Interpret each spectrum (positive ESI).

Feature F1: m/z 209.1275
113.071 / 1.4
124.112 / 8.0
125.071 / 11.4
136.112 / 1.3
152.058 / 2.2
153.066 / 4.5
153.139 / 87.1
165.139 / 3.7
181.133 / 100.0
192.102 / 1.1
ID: Ion formula C11H17N2O2+; adduct and structure open. Observed at 1.6 min.
Assigned peaks: m/z 181.133 C10H17N2O+ (loss of CO); m/z 153.139 C9H17N2+ (loss of C2O2); m/z 153.066 C7H9N2O2+ (loss of C4H8); m/z 125.071 C6H9N2O+ (loss of C5H8O); m/z 124.112 C8H14N+ (loss of C3H3NO2)

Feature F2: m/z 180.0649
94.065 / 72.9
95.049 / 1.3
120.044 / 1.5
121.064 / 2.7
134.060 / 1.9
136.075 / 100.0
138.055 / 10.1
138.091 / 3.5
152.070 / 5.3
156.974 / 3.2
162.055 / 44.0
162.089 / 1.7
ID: Level 3: C9H9NO3 | [M+H]+ | 4-Acetamidobenzoic acid or isomer | CC(=O)Nc1ccc(C(=O)O)cc1. Belongs to Benzene and substituted derivatives. Observed at 1.6 min.
Assigned peaks: m/z 162.055 C9H8NO2+ (loss of H2O); m/z 138.055 C7H8NO2+ (loss of C2H2O); m/z 136.075 C8H10NO+ (loss of CO2); m/z 134.060 C8H8NO+ (loss of CH2O2); m/z 120.044 C7H6NO+ (loss of C2H4O2); m/z 94.065 C6H8N+ (loss of C3H2O3)

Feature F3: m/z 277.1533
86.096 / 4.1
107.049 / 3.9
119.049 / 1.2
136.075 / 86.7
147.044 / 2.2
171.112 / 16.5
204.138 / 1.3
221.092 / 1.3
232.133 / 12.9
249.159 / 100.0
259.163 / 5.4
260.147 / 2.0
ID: [M+H]+ of C15H20N2O3. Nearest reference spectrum Cyclo(Tyr-Leu), CC(C)CC1NC(=O)C(Cc2ccc(O)cc2)NC1=O; the fit is partial, so an isomer is as likely. Observed at 1.7 min.
Assigned peaks: m/z 249.159 C14H21N2O2+ (loss of CO); m/z 232.133 C14H18NO2+ (loss of CH3NO); m/z 171.112 C8H15N2O2+; m/z 136.075 C8H10NO+; m/z 107.049 C7H7O+; m/z 86.096 C5H12N+

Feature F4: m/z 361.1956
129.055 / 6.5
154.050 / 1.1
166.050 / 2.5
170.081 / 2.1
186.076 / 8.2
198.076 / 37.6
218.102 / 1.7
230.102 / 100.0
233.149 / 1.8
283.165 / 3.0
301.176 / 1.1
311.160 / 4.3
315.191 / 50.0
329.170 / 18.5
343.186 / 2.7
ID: Likely formula C16H28N2O7 ([M+H]+, ion C16H29N2O7+). Likely class: Carboxylic acids and derivatives. Observed at 1.8 min.
Assigned peaks: m/z 329.170 C15H25N2O6+ (loss of CH4O); m/z 315.191 C15H27N2O5+ (loss of CH2O2); m/z 311.160 C15H23N2O5+ (loss of CH6O2); m/z 230.102 C10H16NO5+; m/z 198.076 C9H12NO4+; m/z 186.076 C8H12NO4+; m/z 129.055 C6H9O3+

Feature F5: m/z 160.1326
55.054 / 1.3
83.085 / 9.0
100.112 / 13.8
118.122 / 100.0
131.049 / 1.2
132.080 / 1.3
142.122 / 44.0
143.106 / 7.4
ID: Ion formula C8H18NO2+; adduct and structure open. Observed at 1.8 min.
Assigned peaks: m/z 143.106 C8H15O2+ (loss of NH3); m/z 142.122 C8H16NO+ (loss of H2O); m/z 118.122 C6H16NO+ (loss of C2H2O); m/z 100.112 C6H14N+ (loss of C2H4O2); m/z 83.085 C6H11+ (loss of C2H7NO2)

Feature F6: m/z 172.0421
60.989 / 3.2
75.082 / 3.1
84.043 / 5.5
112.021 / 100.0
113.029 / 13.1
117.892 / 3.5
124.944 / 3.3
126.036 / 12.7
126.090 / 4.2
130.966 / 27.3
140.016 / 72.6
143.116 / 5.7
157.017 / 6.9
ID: Likely formula C7H9NO2S ([M+H]+, ion C7H10NO2S+). Observed at 1.9 min.
Assigned peaks: m/z 140.016 C6H6NOS+ (loss of CH4O); m/z 112.021 C5H6NS+ (loss of C2H4O2); m/z 84.043 C4H6NO+ (loss of C3H4OS)

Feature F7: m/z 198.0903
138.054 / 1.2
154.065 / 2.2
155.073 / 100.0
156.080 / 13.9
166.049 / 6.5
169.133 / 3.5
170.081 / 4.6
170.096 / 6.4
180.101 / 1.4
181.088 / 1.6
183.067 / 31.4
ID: Likely formula C13H11NO ([M+H]+, ion C13H12NO+). Observed at 1.9 min.
Chance of each structure for C13H11NO [M+H]+: 1-(4-pyridin-4-ylphenyl)ethanone, CC(=O)c1ccc(-c2ccncc2)cc1, p=15%; not listed, p=85%
Assigned peaks: m/z 183.067 C12H9NO+•; m/z 170.096 C12H12N+ (loss of CO); m/z 156.080 C11H10N+ (loss of C2H2O); m/z 155.073 C11H9N+•

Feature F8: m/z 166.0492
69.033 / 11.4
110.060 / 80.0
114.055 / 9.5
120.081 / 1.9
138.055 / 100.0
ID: Ion formula C8H8NO3+; adduct and structure open. Observed at 1.9 min.
Assigned peaks: m/z 138.055 C7H8NO2+ (loss of CO); m/z 110.060 C6H8NO+ (loss of C2O2); m/z 69.033 C4H5O+ (loss of C4H3NO2)

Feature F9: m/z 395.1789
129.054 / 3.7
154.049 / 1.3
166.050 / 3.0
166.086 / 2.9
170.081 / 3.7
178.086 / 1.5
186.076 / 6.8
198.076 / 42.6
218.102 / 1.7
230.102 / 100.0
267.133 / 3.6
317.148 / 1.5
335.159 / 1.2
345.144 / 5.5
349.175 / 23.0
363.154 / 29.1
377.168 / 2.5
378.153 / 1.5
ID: Likely formula C19H26N2O7 ([M+H]+, ion C19H27N2O7+). Likely class: Carboxylic acids and derivatives. Observed at 2.0 min.
Chance of each structure for C19H26N2O7 [M+H]+: COC(=O)CCCC(=O)NC(CCNC(Cc1ccccc1)C(=O)O)C(=O)O (in silico), p=8%; COC(=O)CCCC(=O)NC(CNC(Cc1ccccc1)C(=O)O)C(=O)OC (in silico), p=4%; not listed, p=88%
Assigned peaks: m/z 363.154 C18H23N2O6+ (loss of CH4O); m/z 349.175 C18H25N2O5+ (loss of CH2O2); m/z 345.144 C18H21N2O5+ (loss of CH6O2); m/z 230.102 C10H16NO5+; m/z 198.076 C9H12NO4+; m/z 186.076 C8H12NO4+

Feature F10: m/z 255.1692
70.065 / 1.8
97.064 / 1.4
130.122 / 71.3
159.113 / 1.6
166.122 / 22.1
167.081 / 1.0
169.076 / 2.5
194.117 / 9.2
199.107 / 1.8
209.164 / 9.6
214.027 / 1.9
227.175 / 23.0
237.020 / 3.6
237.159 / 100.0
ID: Likely formula C13H22N2O3 ([M+H]+, ion C13H23N2O3+). Likely class: Carboxylic acids and derivatives. Observed at 2.1 min.
Assigned peaks: m/z 237.159 C13H21N2O2+ (loss of H2O); m/z 227.175 C12H23N2O2+ (loss of CO); m/z 209.164 C12H21N2O+ (loss of CH2O2); m/z 194.117 C11H16NO2+ (loss of C2H7NO); m/z 166.122 C10H16NO+ (loss of C3H7NO2); m/z 130.122 C7H16NO+

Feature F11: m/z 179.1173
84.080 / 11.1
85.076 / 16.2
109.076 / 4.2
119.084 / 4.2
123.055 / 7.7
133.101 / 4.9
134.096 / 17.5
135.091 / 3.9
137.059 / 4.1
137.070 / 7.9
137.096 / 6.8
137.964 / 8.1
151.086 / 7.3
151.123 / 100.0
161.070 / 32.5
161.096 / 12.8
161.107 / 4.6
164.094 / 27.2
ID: Ion formula C10H15N2O+; adduct and structure open. Observed at 2.1 min.
Assigned peaks: m/z 164.094 C9H12N2O+•; m/z 161.107 C10H13N2+ (loss of H2O); m/z 151.123 C9H15N2+ (loss of CO); m/z 151.086 C8H11N2O+ (loss of C2H4); m/z 137.096 C9H13O+ (loss of CH2N2); m/z 137.070 C7H9N2O+ (loss of C3H6); m/z 134.096 C9H12N+ (loss of CH3NO); m/z 123.055 C6H7N2O+ (loss of C4H8); m/z 119.084 C9H11+ (loss of CH4N2O); m/z 109.076 C6H9N2+ (loss of C4H6O); m/z 85.076 C4H9N2+ (loss of C6H6O); m/z 84.080 C5H10N+ (loss of C5H5NO)

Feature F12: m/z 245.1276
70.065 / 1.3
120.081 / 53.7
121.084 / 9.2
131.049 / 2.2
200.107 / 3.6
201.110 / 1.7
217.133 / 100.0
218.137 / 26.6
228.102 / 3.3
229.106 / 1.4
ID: [M+H]+ of C14H16N2O2: cyclo(L-Phe-D-Pro), O=C1NC(Cc2ccccc2)C(=O)N2CCCC12, or an isomer much like it. Likely class: Carboxylic acids and derivatives. Observed at 2.1 min.
Chance of each structure for C14H16N2O2 [M+H]+: cyclo(L-Phe-D-Pro), O=C1NC(Cc2ccccc2)C(=O)N2CCCC12, p=95%; not listed, p=5%
Assigned peaks: m/z 217.133 C13H17N2O+ (loss of CO); m/z 120.081 C8H10N+

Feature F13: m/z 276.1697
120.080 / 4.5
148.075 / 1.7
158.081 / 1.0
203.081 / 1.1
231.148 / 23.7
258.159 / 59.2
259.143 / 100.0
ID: Tentative composition C15H22N3O2+. Observed at 2.2 min.
Assigned peaks: m/z 259.143 C15H19N2O2+ (loss of NH3); m/z 258.159 C15H20N3O+ (loss of H2O); m/z 231.148 C14H19N2O+ (loss of CH3NO); m/z 120.080 C8H10N+

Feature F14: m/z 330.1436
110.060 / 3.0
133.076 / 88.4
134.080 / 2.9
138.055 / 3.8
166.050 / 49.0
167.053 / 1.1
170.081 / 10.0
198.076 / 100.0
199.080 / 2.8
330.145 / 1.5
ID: Likely formula C17H19N3O4 ([M+H]+, ion C17H20N3O4+). Observed at 2.2 min.
Assigned peaks: m/z 330.145 C17H20N3O4+ (precursor); m/z 198.076 C9H12NO4+; m/z 170.081 C8H12NO3+; m/z 166.050 C8H8NO3+; m/z 133.076 C8H9N2+

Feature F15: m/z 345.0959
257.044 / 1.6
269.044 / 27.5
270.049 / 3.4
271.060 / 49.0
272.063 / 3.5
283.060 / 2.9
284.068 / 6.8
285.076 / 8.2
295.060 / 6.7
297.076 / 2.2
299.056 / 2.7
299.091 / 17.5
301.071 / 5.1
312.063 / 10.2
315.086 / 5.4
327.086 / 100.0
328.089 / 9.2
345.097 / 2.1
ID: Likely formula C18H16O7 ([M+H]+, ion C18H17O7+). Likely class: Benzopyrans. Observed at 2.3 min.
Assigned peaks: m/z 345.097 C18H17O7+ (precursor); m/z 327.086 C18H15O6+ (loss of H2O); m/z 315.086 C17H15O6+ (loss of CH2O); m/z 312.063 C17H12O6+•; m/z 301.071 C16H13O6+ (loss of C2H4O); m/z 299.091 C17H15O5+ (loss of CH2O2); m/z 295.060 C17H11O5+ (loss of CH6O2); m/z 285.076 C16H13O5+ (loss of C2H4O2); m/z 271.060 C15H11O5+ (loss of C3H6O2); m/z 269.044 C15H9O5+ (loss of C3H8O2)

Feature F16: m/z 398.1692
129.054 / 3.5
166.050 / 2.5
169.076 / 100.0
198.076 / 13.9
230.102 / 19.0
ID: Likely formula C21H23N3O5 ([M+H]+, ion C21H24N3O5+). Observed at 2.3 min.
Assigned peaks: m/z 230.102 C10H16NO5+; m/z 198.076 C9H12NO4+; m/z 169.076 C11H9N2+

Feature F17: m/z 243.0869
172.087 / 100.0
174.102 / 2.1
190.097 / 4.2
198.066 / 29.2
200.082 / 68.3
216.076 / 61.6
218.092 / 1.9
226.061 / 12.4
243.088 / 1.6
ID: Neutral formula C12H10N4O2 ([M+H]+); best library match lumichrome, SMILES Cc1cc2nc3[nH]c(=O)[nH]c(=O)c3nc2cc1C. Belongs to Organoheterocyclic compounds / Pteridines and derivatives. Observed at 2.3 min.
Assigned peaks: m/z 243.088 C12H11N4O2+ (precursor); m/z 216.076 C11H10N3O2+ (loss of HCN); m/z 200.082 C11H10N3O+ (loss of HNCO); m/z 198.066 C11H8N3O+ (loss of CH3NO); m/z 172.087 C10H10N3+ (loss of C2HNO2)

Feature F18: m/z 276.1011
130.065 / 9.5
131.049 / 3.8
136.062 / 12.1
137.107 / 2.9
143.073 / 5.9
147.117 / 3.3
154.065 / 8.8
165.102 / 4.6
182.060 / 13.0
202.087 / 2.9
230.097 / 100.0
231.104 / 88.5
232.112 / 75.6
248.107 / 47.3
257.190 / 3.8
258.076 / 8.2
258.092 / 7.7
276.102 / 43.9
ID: Tentative composition C18H14NO2+. Observed at 2.3 min.
Assigned peaks: m/z 276.102 C18H14NO2+ (precursor); m/z 248.107 C17H14NO+ (loss of CO); m/z 232.112 C17H14N+ (loss of CO2); m/z 231.104 C17H13N+•; m/z 230.097 C17H12N+ (loss of CH2O2); m/z 182.060 C12H8NO+ (loss of C6H6O); m/z 154.065 C11H8N+; m/z 130.065 C9H8N+

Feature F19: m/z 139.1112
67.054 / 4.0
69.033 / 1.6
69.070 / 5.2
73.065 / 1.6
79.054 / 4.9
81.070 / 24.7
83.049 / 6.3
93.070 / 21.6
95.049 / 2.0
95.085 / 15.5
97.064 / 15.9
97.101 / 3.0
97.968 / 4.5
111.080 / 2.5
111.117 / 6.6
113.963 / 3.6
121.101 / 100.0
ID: Ion formula C9H15O+; adduct and structure open. Observed at 2.4 min.
Assigned peaks: m/z 121.101 C9H13+ (loss of H2O); m/z 111.117 C8H15+ (loss of CO); m/z 97.064 C6H9O+ (loss of C3H6); m/z 95.085 C7H11+ (loss of C2H4O); m/z 93.070 C7H9+ (loss of C2H6O); m/z 83.049 C5H7O+ (loss of C4H8); m/z 81.070 C6H9+ (loss of C3H6O); m/z 79.054 C6H7+ (loss of C3H8O); m/z 69.070 C5H9+ (loss of C4H6O)

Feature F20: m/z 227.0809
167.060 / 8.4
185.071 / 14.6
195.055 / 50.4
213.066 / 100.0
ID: Likely formula C13H10N2O2 ([M+H]+, ion C13H11N2O2+). Observed at 2.5 min.
Chance of each structure for C13H10N2O2 [M+H]+: methyl 9H-pyrido[3,4-b]indole-3-carboxylate, COC(=O)c1cc2c(cn1)[nH]c1ccccc12, p=30%; COC(=O)c1[nH]ccc2c3ccccc3nc1-2, p=10%; not listed, p=60%
Assigned peaks: m/z 213.066 C12H9N2O2+ (loss of CH2); m/z 195.055 C12H7N2O+ (loss of CH4O); m/z 185.071 C11H9N2O+ (loss of C2H2O); m/z 167.060 C11H7N2+ (loss of C2H4O2)

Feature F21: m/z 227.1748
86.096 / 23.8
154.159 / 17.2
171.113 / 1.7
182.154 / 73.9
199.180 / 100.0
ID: Likely formula C12H22N2O2 ([M+H]+, ion C12H23N2O2+). Observed at 2.6 min.
Chance of each structure for C12H22N2O2 [M+H]+: Cyclo(L-leucyl-leucyl), CC(C)CC1NC(=O)C(CC(C)C)NC1=O, p=28%; Cyclo-(Leu-Ile), CCC(C)C1N=C(O)C(CC(C)C)N=C1O, p=14%; cyclo(L-isoleucyl-isoleucyl), CCC(C)C1NC(=O)C(C(C)CC)NC1=O, p=7%; not listed, p=51%
Assigned peaks: m/z 199.180 C11H23N2O+ (loss of CO); m/z 182.154 C11H20NO+ (loss of CH3NO); m/z 154.159 C10H20N+ (loss of C2H3NO2); m/z 86.096 C5H12N+

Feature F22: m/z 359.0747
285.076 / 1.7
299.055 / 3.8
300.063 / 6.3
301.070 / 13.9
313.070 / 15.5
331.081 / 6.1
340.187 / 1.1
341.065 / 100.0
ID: Likely formula C18H14O8 ([M+H]+, ion C18H15O8+). Observed at 2.6 min.
Assigned peaks: m/z 341.065 C18H13O7+ (loss of H2O); m/z 331.081 C17H15O7+ (loss of CO); m/z 313.070 C17H13O6+ (loss of CH2O2); m/z 301.070 C16H13O6+ (loss of C2H2O2)

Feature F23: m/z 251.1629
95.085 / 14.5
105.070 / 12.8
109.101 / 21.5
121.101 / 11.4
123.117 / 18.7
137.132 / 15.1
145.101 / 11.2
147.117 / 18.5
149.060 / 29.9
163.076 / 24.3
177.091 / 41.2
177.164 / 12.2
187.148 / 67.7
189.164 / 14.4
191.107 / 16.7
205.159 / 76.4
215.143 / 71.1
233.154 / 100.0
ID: Likely formula C15H22O3 ([M+H]+, ion C15H23O3+). Likely class: Prenol lipids. Observed at 2.8 min.
Assigned peaks: m/z 233.154 C15H21O2+ (loss of H2O); m/z 215.143 C15H19O+ (loss of 2 H2O); m/z 205.159 C14H21O+ (loss of CH2O2); m/z 191.107 C12H15O2+ (loss of C3H8O); m/z 189.164 C14H21+ (loss of CH2O3); m/z 187.148 C14H19+ (loss of CH2O2 + H2O); m/z 177.164 C13H21+ (loss of C2H2O3); m/z 177.091 C11H13O2+ (loss of C4H10O); m/z 163.076 C10H11O2+ (loss of C5H12O); m/z 149.060 C9H9O2+; m/z 147.117 C11H15+; m/z 145.101 C11H13+; m/z 137.132 C10H17+; m/z 123.117 C9H15+; m/z 121.101 C9H13+; m/z 109.101 C8H13+; m/z 105.070 C8H9+; m/z 95.085 C7H11+

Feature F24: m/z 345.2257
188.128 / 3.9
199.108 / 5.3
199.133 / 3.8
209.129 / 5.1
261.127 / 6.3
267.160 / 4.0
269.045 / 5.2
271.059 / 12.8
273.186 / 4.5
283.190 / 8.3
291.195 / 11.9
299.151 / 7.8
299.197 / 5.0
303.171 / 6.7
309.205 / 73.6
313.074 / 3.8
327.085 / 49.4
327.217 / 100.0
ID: Ion formula C18H33O6+; adduct and structure open. Observed at 2.8 min.
Chance of each structure for C18H32O6 [M+H]+: delta14-9-PhytoF, CCC(O)C=CC(O)C1CC(O)C(CCCCCCCC(=O)O)O1, p=9%; delta10-13-PhytoF, CCC1OC(C(O)C=CC(O)CCCCCCCC(=O)O)CC1O, p=4%; not listed, p=87%
Assigned peaks: m/z 327.217 C18H31O5+ (loss of H2O); m/z 309.205 C18H29O4+ (loss of 2 H2O); m/z 291.195 C18H27O3+ (loss of 3 H2O); m/z 283.190 C16H27O4+ (loss of C2H6O2)

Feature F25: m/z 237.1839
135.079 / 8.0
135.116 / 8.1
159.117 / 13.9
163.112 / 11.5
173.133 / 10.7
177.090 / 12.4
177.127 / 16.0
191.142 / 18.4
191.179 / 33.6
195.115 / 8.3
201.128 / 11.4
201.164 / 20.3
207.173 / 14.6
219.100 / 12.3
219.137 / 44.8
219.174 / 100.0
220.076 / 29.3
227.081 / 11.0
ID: Ion formula C15H25O2+; adduct and structure open. Observed at 2.9 min.
Assigned peaks: m/z 219.174 C15H23O+ (loss of H2O); m/z 207.173 C14H23O+ (loss of CH2O); m/z 201.164 C15H21+ (loss of 2 H2O); m/z 191.179 C14H23+ (loss of CH2O2); m/z 191.142 C13H19O+ (loss of C2H6O); m/z 177.127 C12H17O+ (loss of C3H8O); m/z 173.133 C13H17+ (loss of C2H8O2); m/z 163.112 C11H15O+ (loss of C4H10O); m/z 159.117 C12H15+ (loss of C3H10O2); m/z 135.116 C10H15+; m/z 135.079 C9H11O+

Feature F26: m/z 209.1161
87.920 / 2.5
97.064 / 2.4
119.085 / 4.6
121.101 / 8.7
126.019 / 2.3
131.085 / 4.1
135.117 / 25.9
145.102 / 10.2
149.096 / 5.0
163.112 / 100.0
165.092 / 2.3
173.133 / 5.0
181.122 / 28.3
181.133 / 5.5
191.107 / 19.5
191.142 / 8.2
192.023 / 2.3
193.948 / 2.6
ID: Likely formula C12H16O3 ([M+H]+, ion C12H17O3+). Observed at 2.9 min.
Assigned peaks: m/z 191.107 C12H15O2+ (loss of H2O); m/z 181.122 C11H17O2+ (loss of CO); m/z 163.112 C11H15O+ (loss of CH2O2); m/z 149.096 C10H13O+ (loss of C2H4O2); m/z 135.117 C10H15+ (loss of C2H2O3); m/z 131.085 C10H11+ (loss of C2H6O3); m/z 121.101 C9H13+ (loss of C3H4O3); m/z 119.085 C9H11+ (loss of C3H6O3)

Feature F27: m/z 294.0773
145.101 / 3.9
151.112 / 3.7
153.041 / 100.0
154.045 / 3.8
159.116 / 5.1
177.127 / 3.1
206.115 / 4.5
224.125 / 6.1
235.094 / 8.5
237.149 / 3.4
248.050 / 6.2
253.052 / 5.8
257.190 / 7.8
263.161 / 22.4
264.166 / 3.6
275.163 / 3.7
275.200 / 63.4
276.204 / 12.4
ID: Not annotated. Observed at 3.0 min.

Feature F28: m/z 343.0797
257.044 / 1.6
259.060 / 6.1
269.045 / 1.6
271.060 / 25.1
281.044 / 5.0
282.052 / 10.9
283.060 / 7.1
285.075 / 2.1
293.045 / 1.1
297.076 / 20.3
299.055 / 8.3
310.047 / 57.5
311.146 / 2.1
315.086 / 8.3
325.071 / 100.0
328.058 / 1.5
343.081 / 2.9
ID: Likely formula C18H14O7 ([M+H]+, ion C18H15O7+). Likely class: Benzopyrans. Observed at 3.1 min.
Assigned peaks: m/z 343.081 C18H15O7+ (precursor); m/z 325.071 C18H13O6+ (loss of H2O); m/z 315.086 C17H15O6+ (loss of CO); m/z 310.047 C17H10O6+•; m/z 299.055 C16H11O6+ (loss of C2H4O); m/z 297.076 C17H13O5+ (loss of CH2O2); m/z 283.060 C16H11O5+ (loss of C2H4O2); m/z 282.052 C16H10O5+•; m/z 281.044 C16H9O5+ (loss of C2H6O2); m/z 271.060 C15H11O5+ (loss of C3H4O2); m/z 259.060 C14H11O5+ (loss of C4H4O2)

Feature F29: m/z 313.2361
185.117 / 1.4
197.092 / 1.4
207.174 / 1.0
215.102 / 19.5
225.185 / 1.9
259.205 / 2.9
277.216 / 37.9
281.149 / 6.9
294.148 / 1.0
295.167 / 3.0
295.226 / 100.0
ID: Likely formula C18H32O4 ([M+H]+, ion C18H33O4+). Observed at 3.1 min.
Assigned peaks: m/z 295.226 C18H31O3+ (loss of H2O); m/z 277.216 C18H29O2+ (loss of 2 H2O)

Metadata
Source: Aspergillus sp. 3G and Phellinus noxius
MS platform: LTQ Orbitrap Elite
Preparation in this study: Coculture extract analysed by LC-MS/MS on an LTQ Orbitrap Elite in positive mode.
This injection: strain: 3G; treatment: co-culture with Phellinus noxius; method: positive mode, LTQ Orbitrap Elite
Data set: Aspergillus 3G cocultured with Phellinus noxius
